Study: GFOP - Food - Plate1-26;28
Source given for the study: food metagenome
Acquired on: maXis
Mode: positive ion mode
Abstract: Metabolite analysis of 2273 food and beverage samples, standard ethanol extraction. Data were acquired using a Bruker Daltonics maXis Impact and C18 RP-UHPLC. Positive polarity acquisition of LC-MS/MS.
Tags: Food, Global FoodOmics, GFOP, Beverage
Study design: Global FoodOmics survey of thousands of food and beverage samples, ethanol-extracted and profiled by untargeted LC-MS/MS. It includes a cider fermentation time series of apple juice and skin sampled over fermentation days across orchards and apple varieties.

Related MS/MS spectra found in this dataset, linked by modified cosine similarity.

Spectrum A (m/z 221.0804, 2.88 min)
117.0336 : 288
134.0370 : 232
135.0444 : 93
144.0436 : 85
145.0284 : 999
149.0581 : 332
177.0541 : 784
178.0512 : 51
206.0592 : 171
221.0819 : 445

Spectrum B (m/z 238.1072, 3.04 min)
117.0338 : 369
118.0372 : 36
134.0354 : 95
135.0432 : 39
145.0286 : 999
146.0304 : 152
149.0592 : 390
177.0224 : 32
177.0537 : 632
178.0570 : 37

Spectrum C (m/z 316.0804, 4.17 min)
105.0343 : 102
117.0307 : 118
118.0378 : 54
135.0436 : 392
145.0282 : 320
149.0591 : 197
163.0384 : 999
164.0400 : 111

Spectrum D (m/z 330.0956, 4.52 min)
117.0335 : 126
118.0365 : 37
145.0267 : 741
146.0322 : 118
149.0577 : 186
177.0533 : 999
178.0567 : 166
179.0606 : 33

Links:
B to D: +91.9884, +C5O2
C to D: +14.0152, +CH2
A to B: +17.0268, +H3N

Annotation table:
D: [M+H]+ of N-Feruloyl-5-hydroxyanthranilic acid (C17H15NO6); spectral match. COc1cc(C=CC(=O)Nc2ccc(O)cc2C(=O)O)ccc1O
B: Ion formula C12H16NO4+; adduct and structure open. Likely class: Cinnamic acids and derivatives.
C: Ion formula C16H14NO6+; adduct and structure open.
A: Ion formula C12H13O4+; adduct and structure open. Likely class: Cinnamic acids and derivatives.
